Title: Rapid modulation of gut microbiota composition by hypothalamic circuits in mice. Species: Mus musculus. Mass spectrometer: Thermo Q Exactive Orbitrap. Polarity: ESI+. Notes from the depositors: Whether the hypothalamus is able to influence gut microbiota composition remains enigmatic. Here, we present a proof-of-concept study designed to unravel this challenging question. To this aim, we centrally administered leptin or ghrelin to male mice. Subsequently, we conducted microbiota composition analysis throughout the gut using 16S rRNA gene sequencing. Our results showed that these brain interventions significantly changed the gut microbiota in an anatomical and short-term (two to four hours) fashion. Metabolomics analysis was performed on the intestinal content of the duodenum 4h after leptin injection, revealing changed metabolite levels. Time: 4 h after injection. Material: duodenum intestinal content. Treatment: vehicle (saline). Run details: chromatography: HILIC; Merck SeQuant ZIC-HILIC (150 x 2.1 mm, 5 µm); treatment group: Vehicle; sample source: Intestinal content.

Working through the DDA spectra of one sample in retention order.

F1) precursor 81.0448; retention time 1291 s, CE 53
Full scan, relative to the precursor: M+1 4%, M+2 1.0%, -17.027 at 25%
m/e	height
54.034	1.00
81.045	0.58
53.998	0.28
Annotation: Ion C4H5N2+, likely [M+H]+ of C4H4N2; structure open.
Possible structures for C4H4N2 [M+H]+ (probability): Pyrimidine, c1cncnc1 (0.41) | Pyrazine, c1cnccn1 (0.28) | Pyridazine, c1ccnnc1 (0.08) | other (0.23)

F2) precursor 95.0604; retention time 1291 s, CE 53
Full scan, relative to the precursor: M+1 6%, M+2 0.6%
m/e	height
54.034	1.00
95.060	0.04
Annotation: Ion formula C5H7N2+; adduct and structure open.

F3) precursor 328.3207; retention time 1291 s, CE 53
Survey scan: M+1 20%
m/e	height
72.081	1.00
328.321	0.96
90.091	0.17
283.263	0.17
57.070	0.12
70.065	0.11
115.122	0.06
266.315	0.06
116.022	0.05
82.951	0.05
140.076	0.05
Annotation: Ion C20H42NO2+, likely [M+H]+ of C20H41NO2; structure open.
Possible structures for C20H41NO2 [M+H]+ (probability): 2-(dimethylamino)ethyl hexadecanoate, CCCCCCCCCCCCCCCC(=O)OCCN(C)C (0.16) | 1-(dimethylamino)ethyl hexadecanoate, CCCCCCCCCCCCCCCC(=O)OC(C)N(C)C (0.09) | other (0.75)

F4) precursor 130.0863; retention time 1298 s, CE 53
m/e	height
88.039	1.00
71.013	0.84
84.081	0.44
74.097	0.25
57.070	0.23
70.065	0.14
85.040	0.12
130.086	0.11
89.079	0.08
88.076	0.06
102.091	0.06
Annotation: Ion C6H12NO2+, likely [M+H]+ of C6H11NO2; structure open.
Possible structures for C6H11NO2 [M+H]+ (probability): CC(C)NC(=O)C=CO (in silico) (0.09) | 3-propoxyprop-2-enamide, CCCOC=CC(N)=O (0.03) | 3-hydroxy-N-propylprop-2-enamide, CCCNC(=O)C=CO (0.03) | other (0.85)

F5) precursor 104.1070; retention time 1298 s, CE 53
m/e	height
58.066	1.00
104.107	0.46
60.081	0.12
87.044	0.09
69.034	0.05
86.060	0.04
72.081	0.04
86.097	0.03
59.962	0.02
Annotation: Ion formula C5H14NO+; adduct and structure open. Class: Organonitrogen compounds.

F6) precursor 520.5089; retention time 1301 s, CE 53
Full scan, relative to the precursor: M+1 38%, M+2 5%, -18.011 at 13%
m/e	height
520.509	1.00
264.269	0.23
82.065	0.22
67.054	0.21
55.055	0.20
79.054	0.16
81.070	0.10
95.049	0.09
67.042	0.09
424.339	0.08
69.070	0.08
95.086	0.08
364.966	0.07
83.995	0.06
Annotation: ceramide; Cer 18:1;O2/16:0; C34H67NO3; [M+H-H2O]+. Double-bond positions are not determined.

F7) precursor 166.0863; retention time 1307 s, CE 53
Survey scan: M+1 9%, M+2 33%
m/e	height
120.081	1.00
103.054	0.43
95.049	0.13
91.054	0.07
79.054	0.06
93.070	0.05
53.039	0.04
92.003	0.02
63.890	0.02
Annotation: Putatively Phenylalanine (C9H11NO2, [M+H]+): NC(Cc1ccccc1)C(=O)O A positional isomer or stereoisomer could give the same spectrum.

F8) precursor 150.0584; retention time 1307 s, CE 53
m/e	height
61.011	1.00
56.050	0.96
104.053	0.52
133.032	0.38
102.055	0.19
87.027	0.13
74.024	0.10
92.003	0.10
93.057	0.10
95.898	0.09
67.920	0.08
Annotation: Neutral formula C5H11NO2S ([M+H]+); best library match Methionine, SMILES CSCCC(N)C(=O)O. Isomers are not excluded.

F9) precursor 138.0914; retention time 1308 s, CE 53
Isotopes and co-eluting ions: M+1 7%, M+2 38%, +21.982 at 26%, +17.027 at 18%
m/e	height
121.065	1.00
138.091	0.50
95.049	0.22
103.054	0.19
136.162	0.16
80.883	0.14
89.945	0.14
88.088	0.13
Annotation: Ion formula C8H12NO+; adduct and structure open.

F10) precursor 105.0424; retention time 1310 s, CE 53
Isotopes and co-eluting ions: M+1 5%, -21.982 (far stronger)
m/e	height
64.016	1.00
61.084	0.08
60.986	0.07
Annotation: Ion formula C4H6N2Na+; adduct and structure open. Another ion of the same compound would help confirm this.

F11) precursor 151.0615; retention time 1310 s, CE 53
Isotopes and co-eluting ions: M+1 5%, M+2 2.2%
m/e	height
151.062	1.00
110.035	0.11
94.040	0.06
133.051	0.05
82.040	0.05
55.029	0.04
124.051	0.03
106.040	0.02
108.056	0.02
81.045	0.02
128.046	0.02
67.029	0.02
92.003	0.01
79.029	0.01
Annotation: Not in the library, but it fragments like Hypoxanthine (O=c1[nH]cnc2[nH]cnc12) offset by +14.0157 = +CH2. Likely C6H6N4O, observed as [M+H]+. The formula is firmer than the structure.

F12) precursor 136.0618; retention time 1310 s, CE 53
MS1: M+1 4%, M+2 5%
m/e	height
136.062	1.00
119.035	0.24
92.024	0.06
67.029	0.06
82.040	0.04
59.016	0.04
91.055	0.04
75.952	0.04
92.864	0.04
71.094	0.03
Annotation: Ion formula C5H6N5+; adduct and structure open.

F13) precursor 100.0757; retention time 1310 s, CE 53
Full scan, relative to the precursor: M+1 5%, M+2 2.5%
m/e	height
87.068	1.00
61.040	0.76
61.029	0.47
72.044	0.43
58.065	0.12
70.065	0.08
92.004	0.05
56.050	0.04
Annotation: Ion formula C5H10NO+; adduct and structure open.

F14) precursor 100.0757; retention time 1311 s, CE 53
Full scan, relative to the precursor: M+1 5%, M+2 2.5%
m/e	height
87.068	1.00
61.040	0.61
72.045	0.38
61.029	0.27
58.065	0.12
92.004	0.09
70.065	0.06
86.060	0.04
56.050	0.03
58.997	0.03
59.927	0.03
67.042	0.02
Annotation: Ion formula C5H10NO+; adduct and structure open.

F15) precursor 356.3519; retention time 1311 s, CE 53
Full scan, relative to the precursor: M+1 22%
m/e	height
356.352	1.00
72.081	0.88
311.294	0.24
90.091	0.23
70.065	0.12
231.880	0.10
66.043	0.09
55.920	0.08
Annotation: Ion C22H46NO2+, likely [M+H]+ of C22H45NO2; structure open. Class: Fatty Acyls.
Possible structures for C22H45NO2 [M+H]+ (probability): 2-(dimethylamino)ethyl octadecanoate, CCCCCCCCCCCCCCCCCC(=O)OCCN(C)C (0.28) | 1-(dimethylamino)ethyl octadecanoate, CCCCCCCCCCCCCCCCCC(=O)OC(C)N(C)C (0.04) | other (0.68)

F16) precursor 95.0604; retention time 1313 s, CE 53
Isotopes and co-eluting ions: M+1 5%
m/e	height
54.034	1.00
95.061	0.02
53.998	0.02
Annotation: Ion formula C5H7N2+; adduct and structure open.

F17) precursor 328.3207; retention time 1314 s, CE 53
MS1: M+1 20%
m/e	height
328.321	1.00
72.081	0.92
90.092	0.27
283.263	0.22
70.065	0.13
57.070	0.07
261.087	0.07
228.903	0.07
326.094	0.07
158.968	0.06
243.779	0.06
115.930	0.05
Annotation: Ion C20H42NO2+, likely [M+H]+ of C20H41NO2; structure open.
Possible structures for C20H41NO2 [M+H]+ (probability): 2-(dimethylamino)ethyl hexadecanoate, CCCCCCCCCCCCCCCC(=O)OCCN(C)C (0.16) | 1-(dimethylamino)ethyl hexadecanoate, CCCCCCCCCCCCCCCC(=O)OC(C)N(C)C (0.09) | other (0.75)

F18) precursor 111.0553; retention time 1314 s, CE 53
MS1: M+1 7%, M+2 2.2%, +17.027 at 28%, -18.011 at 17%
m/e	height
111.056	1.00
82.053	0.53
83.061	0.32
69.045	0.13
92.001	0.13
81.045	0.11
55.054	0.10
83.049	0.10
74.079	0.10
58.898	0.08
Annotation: Ion C5H7N2O+, likely [M+H]+ of C5H6N2O; structure open.
Possible structures for C5H6N2O [M+H]+ (probability): Imidazole-4-acetaldehyde, O=CCc1c[nH]cn1 (0.38) | 2-(1H-imidazol-2-yl)ethenol, OC=Cc1ncc[nH]1 (0.08) | 1,2-dihydropyrazine-2-carbaldehyde, O=CC1C=NC=CN1 (0.05) | other (0.49)

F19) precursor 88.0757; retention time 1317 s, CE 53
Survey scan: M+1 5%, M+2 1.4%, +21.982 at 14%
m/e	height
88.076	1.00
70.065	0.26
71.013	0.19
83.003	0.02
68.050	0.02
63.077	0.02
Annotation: Ion C4H10NO+, likely [M+H]+ of C4H9NO; structure open.
Possible structures for C4H9NO [M+H]+ (probability): 2-(1-Aziridinyl)ethanol, OCCN1CC1 (0.15) | pyrrolidin-3-ol, OC1CCNC1 (0.06) | Morpholine, C1COCCN1 (0.06) | 3-aminobutan-2-one, CC(=O)C(C)N (0.04) | other (0.69)

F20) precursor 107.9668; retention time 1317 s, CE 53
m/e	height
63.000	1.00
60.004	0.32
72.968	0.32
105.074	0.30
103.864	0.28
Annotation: Unassigned.

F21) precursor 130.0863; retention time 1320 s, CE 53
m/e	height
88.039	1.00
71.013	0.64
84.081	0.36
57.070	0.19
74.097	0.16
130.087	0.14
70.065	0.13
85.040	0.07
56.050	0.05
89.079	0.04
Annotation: Ion C6H12NO2+, likely [M+H]+ of C6H11NO2; structure open. Class: Carboxylic acids and derivatives.
Possible structures for C6H11NO2 [M+H]+ (probability): Pipecolic acid, O=C(O)C1CCCCN1 (0.33) | 2-iminohexanoic acid, CCCCC(=N)C(=O)O (0.04) | other (0.63)

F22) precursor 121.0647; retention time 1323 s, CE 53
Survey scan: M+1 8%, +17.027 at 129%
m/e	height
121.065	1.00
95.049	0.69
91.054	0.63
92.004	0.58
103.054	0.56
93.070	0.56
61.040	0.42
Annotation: Ion formula C8H9O+; adduct and structure open.

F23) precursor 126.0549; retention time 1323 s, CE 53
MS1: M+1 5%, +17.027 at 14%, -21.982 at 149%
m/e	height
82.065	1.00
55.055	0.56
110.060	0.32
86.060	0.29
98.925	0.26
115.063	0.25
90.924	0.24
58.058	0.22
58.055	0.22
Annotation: Ion formula C6H8NO2+; adduct and structure open.

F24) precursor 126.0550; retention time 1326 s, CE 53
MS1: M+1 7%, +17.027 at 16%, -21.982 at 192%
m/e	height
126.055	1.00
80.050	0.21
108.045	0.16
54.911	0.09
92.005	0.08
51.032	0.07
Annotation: Ion formula C6H8NO2+; adduct and structure open.
Possible structures for C6H7NO2 [M+H]+ (probability): 6-(hydroxymethyl)pyridin-3-ol, OCc1ccc(O)cn1 (0.12) | other (0.88)

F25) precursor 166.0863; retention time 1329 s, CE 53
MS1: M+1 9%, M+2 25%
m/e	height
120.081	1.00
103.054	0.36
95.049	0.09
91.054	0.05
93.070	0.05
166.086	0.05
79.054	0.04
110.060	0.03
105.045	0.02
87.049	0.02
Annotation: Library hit: Phenylalanine; C9H11NO2; [M+H]+; NC(Cc1ccccc1)C(=O)O.

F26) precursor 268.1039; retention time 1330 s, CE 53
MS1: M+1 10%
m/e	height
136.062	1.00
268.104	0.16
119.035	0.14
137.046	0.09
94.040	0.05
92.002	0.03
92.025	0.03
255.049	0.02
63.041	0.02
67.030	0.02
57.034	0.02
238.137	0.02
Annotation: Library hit: Adenosine; C10H13N5O4; [M+H]+; Nc1ncnc2c1ncn2C1OC(CO)C(O)C1O.

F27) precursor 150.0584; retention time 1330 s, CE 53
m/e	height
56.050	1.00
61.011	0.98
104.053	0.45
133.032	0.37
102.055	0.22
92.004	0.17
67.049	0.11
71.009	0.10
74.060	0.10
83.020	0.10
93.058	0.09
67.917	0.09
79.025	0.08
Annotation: Level 2: Methionine | C5H11NO2S | [M+H]+ | CSCCC(N)C(=O)O

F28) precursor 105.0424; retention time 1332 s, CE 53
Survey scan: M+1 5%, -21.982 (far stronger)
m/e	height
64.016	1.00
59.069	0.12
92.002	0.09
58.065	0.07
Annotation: Ion formula C4H6N2Na+; adduct and structure open. Another ion of the same compound would help confirm this.

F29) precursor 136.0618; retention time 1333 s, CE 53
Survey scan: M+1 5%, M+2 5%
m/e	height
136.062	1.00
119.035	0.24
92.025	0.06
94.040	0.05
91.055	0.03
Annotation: Ion formula C5H6N5+; adduct and structure open.

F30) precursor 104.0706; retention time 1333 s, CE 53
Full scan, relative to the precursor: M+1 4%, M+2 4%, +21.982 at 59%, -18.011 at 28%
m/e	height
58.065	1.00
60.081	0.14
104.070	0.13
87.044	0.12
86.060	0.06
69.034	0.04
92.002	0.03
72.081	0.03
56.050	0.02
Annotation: Ion C4H10NO2+, likely [M+H]+ of C4H9NO2; structure open.

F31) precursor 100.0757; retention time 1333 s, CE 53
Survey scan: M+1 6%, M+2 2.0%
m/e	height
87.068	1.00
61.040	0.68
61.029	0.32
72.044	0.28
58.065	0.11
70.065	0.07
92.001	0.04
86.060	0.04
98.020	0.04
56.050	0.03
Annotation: Ion formula C5H10NO+; adduct and structure open.

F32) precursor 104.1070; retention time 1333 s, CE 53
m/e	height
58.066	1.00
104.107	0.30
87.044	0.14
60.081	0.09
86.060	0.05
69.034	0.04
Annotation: Ion formula C5H14NO+; adduct and structure open.

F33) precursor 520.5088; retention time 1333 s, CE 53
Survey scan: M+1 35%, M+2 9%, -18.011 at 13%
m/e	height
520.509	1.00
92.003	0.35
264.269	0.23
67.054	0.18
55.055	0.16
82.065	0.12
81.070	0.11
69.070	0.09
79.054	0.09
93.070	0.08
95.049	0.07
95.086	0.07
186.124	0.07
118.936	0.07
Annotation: Cer 18:1;O2/16:0, C34H67NO3, [M+H-H2O]+; ceramide by its class-specific fragments. Double-bond positions are not determined.
